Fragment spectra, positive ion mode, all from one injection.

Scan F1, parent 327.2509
strong (>30%): 327.2508 [C17H36NaO4+ precursor]
medium (5-30%): 81.0705 [C6H9+] 83.0861 [C6H11+] 93.0702 [C7H9+] 95.0860 [C7H11+] 97.1015 [C7H13+] 104.0711 107.0859 [C8H11+] 109.1017 [C8H13+] 119.0859 [C9H11+] 121.1013 [C9H13+] 133.1012 [C10H13+] 135.1169 [C10H15+] 157.1015 179.1432 [C12H19O+] 185.0959 211.1120 217.0853 225.1272 239.1435 243.1020 249.2214 [C17H29O+] 253.1588 267.1380 267.1744 277.1592 277.2159 295.1694
Result: C17H36NaO4+; most likely C17H36O4 as [M+Na]+. No structure assigned. Likely class: Organooxygen compounds. Another ion of the same compound would help confirm this. Retention 10.7 min.

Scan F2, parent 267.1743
strong (>30%): 211.1120 [C15H15O+] 252.0081 267.1747 [C19H23O+ precursor]
medium (5-30%): 95.0862 [C7H11+] 109.1016 [C8H13+] 169.1012 [C13H13+] 183.1160 193.1020 [C15H13+] 207.1173 [C16H15+] 225.1286 [C16H17O+] 249.1640 [C19H21+]
weak (<5%): 81.0705 [C6H9+] 85.1017 [C6H13+] 91.0545 [C7H7+] 93.0705 [C7H9+] 105.0703 [C8H9+] 107.0861 [C8H11+] 119.0860 [C9H11+] 123.1168 [C9H15+] 137.1318 181.1010 [C14H13+] 185.0972 [C13H13O+] 193.1227 197.0963 [C14H13O+] 197.1326 [C15H17+] 225.1637 [C17H21+] 239.1444 [C17H19O+] 252.1501
Result: The ion is C19H23O+. Retention 10.7 min.

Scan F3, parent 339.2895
strong (>30%): 95.0860 [C7H11+] 109.1015 [C8H13+] 121.1014 [C9H13+] 123.1170 [C9H15+] 137.0962 [C9H13O+] 151.1481 [C11H19+] 321.2787
medium (5-30%): 81.0705 [C6H9+] 83.0862 [C6H11+] 97.1017 [C7H13+] 107.0859 [C8H11+] 111.0808 [C7H11O+] 111.1173 [C8H15+] 113.0600 [C6H9O2+] 127.1118 [C8H15O+] 135.1170 [C10H15+] 137.1325 [C10H17+] 139.1118 [C9H15O+] 149.1325 [C11H17+] 151.1125 [C10H15O+] 161.1326 [C12H17+] 163.1480 [C12H19+] 179.1432 [C12H19O+] 189.1635 191.1793 [C14H23+] 275.2726 303.2682 339.2885 [C21H39O3+ precursor]
Result: The ion is C21H39O3+. Retention 10.7 min.

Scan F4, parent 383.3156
strong (>30%): 81.0705 [C6H9+] 95.0861 [C7H11+] 107.0860 [C8H11+] 109.1015 [C8H13+] 111.0809 [C7H11O+] 121.1015 [C9H13+] 123.1171 [C9H15+] 135.1170 [C10H15+] 137.0960 [C9H13O+] 137.1326 [C10H17+] 329.2839 347.2946
medium (5-30%): 83.0863 [C6H11+] 93.0704 [C7H9+] 97.1016 [C7H13+] 119.0859 [C9H11+] 123.0811 [C8H11O+] 133.1013 [C10H13+] 149.1326 [C11H17+] 151.1118 [C10H15O+] 155.1068 [C9H15O2+] 161.1325 [C12H17+] 163.1480 [C12H19+] 177.1639 [C13H21+] 193.1588 [C13H21O+] 219.1746 235.2067 [C16H27O+] 351.1967
Result: The ion is C23H43O4+. Retention 10.7 min.

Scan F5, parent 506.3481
strong (>30%): 167.1068 [C10H15O2+] 213.1123 [C11H17O4+] 331.1906 [C20H27O4+] 349.2015 [C20H29O5+] 387.2537 [C24H35O4+] 405.2635 471.3123 [C29H43O5+] 489.3226 [C29H45O6+]
medium (5-30%): 107.0859 [C8H11+] 121.1015 [C9H13+] 135.0810 [C9H11O+] 137.0964 [C9H13O+] 139.0391 [C7H7O3+] 149.0965 [C10H13O+] 153.0912 [C9H13O2+] 165.0912 [C10H13O2+] 179.1072 [C11H15O2+] 191.1069 [C12H15O2+] 193.1582 195.1017 [C11H15O3+] 211.0964 [C11H15O4+] 229.1588 [C16H21O+] 247.1689 279.1589 289.1806 [C18H25O3+] 293.1383 345.2425 415.2477
Result: The ion is C29H48NO6+. Retention 10.8 min.

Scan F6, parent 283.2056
strong (>30%): 123.0808 [C8H11O+] 187.1119 [C13H15O+] 283.2057 [C20H27O+ precursor]
medium (5-30%): 213.1278 [C15H17O+]
weak (<5%): 81.0706 [C6H9+] 83.0858 93.0704 95.0862 [C7H11+] 109.1016 [C8H13+] 121.1014 127.1118 135.1171 149.1329 171.0806 [C12H11O+] 185.0963 195.1173 227.1433 251.2016 265.1962
Result: The ion is C20H27O+. Retention 10.9 min.

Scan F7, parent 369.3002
strong (>30%): 81.0707 [C6H9+] 95.0861 [C7H11+] 109.1017 [C8H13+] 111.0808 [C7H11O+] 121.1013 [C9H13+] 123.1171 [C9H15+] 135.1171 [C10H15+] 137.0964 [C9H13O+] 193.1589 [C13H21O+] 319.2635 [C21H35O2+]
medium (5-30%): 83.0862 [C6H11+] 93.0707 [C7H9+] 97.1017 [C7H13+] 107.0861 [C8H11+] 119.0862 [C9H11+] 125.0965 [C8H13O+] 133.1019 [C10H13+] 137.1333 [C10H17+] 149.1326 [C11H17+] 151.1489 [C11H19+] 161.1333 [C12H17+] 163.1480 [C12H19+] 175.1487 [C13H19+] 177.1642 [C13H21+] 179.1439 [C12H19O+] 301.2537 [C21H33O+] 305.2480 [C20H33O2+] 324.3269
Result: C22H41O4+; most likely C22H40O4 as [M+H]+. No structure assigned. Likely class: Fatty Acyls. Retention 11.0 min.

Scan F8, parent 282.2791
strong (>30%): 81.0705 [C6H9+] 83.0862 [C6H11+] 95.0861 [C7H11+] 97.1017 [C7H13+] 121.1015 [C9H13+] 135.1170 [C10H15+] 247.2421 [C18H31+] 265.2526 282.2792 [C18H36NO+ precursor]
medium (5-30%): 79.0549 [C6H7+] 85.1018 [C6H13+] 86.0606 [C4H8NO+] 93.0704 [C7H9+] 97.0653 [C6H9O+] 100.0762 [C5H10NO+] 107.0859 [C8H11+] 109.1016 [C8H13+] 111.0808 [C7H11O+] 111.1172 [C8H15+] 114.0917 [C6H12NO+] 123.1171 [C9H15+] 125.0963 [C8H13O+] 128.1072 [C7H14NO+] 139.1119 [C9H15O+] 149.1326 [C11H17+] 163.1482 177.1639 191.1793
Result: The ion is C18H36NO+. Likely class: Fatty Acyls. Retention 11.2 min.

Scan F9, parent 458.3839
strong (>30%): 95.0861 [C7H11+] 109.1017 [C8H13+] 123.1171 [C9H15+] 363.3245 373.3101
medium (5-30%): 81.0706 [C6H9+] 83.0862 [C6H11+] 97.1017 [C7H13+] 107.0861 [C8H11+] 111.0447 [C6H7O2+] 111.1175 [C8H15+] 121.1016 [C9H13+] 125.0963 [C8H13O+] 135.1174 [C10H15+] 137.1326 [C10H17+] 139.1118 [C9H15O+] 143.1067 [C8H15O2+] 149.1325 [C11H17+] 151.1486 [C11H19+] 163.1482 [C12H19+] 177.1641 [C13H21+] 179.1799 [C13H23+] 191.1797 [C14H23+] 345.3159 [C24H41O+] 349.3083 381.3359 391.3223 [C25H43O3+] 409.3302
Result: C26H52NO5+; most likely C26H48O5 as [M+NH4]+. No structure assigned. Retention 11.2 min.

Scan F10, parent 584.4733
strong (>30%): 89.0604 [C4H9O2+] 133.0863 [C6H13O3+]
medium (5-30%): 83.0863 [C6H11+] 85.1019 [C6H13+] 87.0450 [C4H7O2+] 97.1018 [C7H13+] 109.1015 [C8H13+] 121.1006 132.1008 177.1127 [C8H17O4+] 221.1380 224.1423 285.2787 371.2246 567.4502 [C30H63O9+]
weak (<5%): 166.8742
Result: The ion is C30H66NO9+. Likely class: Organooxygen compounds. Retention 11.3 min.

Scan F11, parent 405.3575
strong (>30%): 89.0603 133.0861
medium (5-30%): 85.1018 [C6H13+] 97.1015 [C7H13+] 151.0966 [C6H15O4+] 177.1123 195.1231 [C8H19O5+]
weak (<5%): 83.0864 [C6H11+] 107.0709 [C4H11O3+] 153.1044 271.7520 288.6838 353.4306 380.2127
Result: The ion is C23H49O5+. Likely class: Organooxygen compounds. Retention 11.6 min.

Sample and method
Source given for the study: environmental samples
Acquired on: Q Exactive
Setting: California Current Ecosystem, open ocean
Extract: solid-phase extraction, PPL cartridge
Material: seawater dissolved organic matter
Data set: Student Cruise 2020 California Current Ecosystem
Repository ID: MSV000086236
